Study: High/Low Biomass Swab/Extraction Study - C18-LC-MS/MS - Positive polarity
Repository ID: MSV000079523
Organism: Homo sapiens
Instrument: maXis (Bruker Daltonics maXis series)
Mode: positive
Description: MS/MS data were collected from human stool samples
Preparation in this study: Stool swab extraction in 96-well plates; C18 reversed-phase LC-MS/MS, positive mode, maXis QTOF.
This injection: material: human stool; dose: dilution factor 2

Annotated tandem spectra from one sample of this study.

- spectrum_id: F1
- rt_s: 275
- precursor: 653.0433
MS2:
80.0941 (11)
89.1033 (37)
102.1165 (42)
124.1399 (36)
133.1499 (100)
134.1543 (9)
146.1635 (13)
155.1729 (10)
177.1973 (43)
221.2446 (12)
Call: No confident match or formula.

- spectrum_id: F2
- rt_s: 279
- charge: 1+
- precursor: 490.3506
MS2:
161.1318 (17) "C12H17+"
255.2097 (15) "C19H27+"
273.2205 (46) "C19H29O+"
274.2234 (9)
383.2931 (25) "C26H39O2+"
412.3195 (28) "C27H42NO2+ loss of C2H6O3"
430.3307 (100) "C27H44NO3+ loss of C2H4O2"
431.3336 (25)
472.3395 (12) "C29H46NO4+ loss of H2O"
490.3516 (49) "precursor"
Call: Ion C29H48NO5+, likely [M+H]+ of C29H47NO5; structure open. Likely class: Steroids and steroid derivatives.
Ranked candidates for C29H47NO5 [M+H]+: CC(=O)OC1CC(CO)CNC12OC1CC3C4CCC5CC(O)CCC5(C)C4CCC3(C)C1C2C (in silico): 15%; CC(=O)OC1CCC2(C)C(CCC3C2CCC2(C)C3CC3OC4(NCC(CO)CC4O)C(C)C32)C1 (in silico): 3%; other: 82%

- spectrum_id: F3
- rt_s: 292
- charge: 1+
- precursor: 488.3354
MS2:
161.1319 (23) "C12H17+"
271.2050 (62) "C19H27O+"
273.2196 (13) "C19H29O+"
381.2771 (30) "C26H37O2+"
410.3039 (39) "C27H40NO2+ loss of C2H6O3"
428.3146 (100) "C27H42NO3+ loss of C2H4O2"
429.3177 (29)
430.3258 (10)
470.3249 (12) "C29H44NO4+ loss of H2O"
488.3354 (48) "precursor"
Call: Ion C29H46NO5+, likely [M+H]+ of C29H45NO5; structure open. Likely class: Steroids and steroid derivatives.

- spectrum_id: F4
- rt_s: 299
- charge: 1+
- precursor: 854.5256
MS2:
89.0590 (17) "C4H9O2+"
115.0752 (100) "C6H11O2+"
116.0779 (10)
133.0849 (37) "C6H13O3+"
159.1016 (11) "C8H15O3+"
177.1113 (20) "C8H17O4+"
180.1012 (15) "C10H14NO2+"
221.1372 (21) "C10H21O5+"
247.1497 (10)
596.3482 (10)
Call: Ion formula C38H80NO19+; adduct and structure open.
Ranked candidates for C38H76O19 [M+NH4]+: C=COCCOCCOCCOCCOCCOCCOCCOCCOCCOCCOCCOCCOCCOCCOCCOCCOCCOCCO: 11%; CCCC(=O)OCCOCCOCCOCCOCCOCCOCCOCCOCCOCCOCCOCCOCCOCCOCCOCCOCCO (in silico): 4%; other: 85%

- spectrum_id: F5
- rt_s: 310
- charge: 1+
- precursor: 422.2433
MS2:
108.0803 (6) "C7H10N+"
130.0652 (100) "C9H8N+"
131.0682 (8)
150.0907 (5) "C9H12NO+"
168.1015 (41) "C9H14NO2+"
180.1013 (30) "C10H14NO2+"
293.1842 (9) "C16H25N2O3+"
Call: Ion C25H32N3O3+, likely [M+H]+ of C25H31N3O3; structure open.
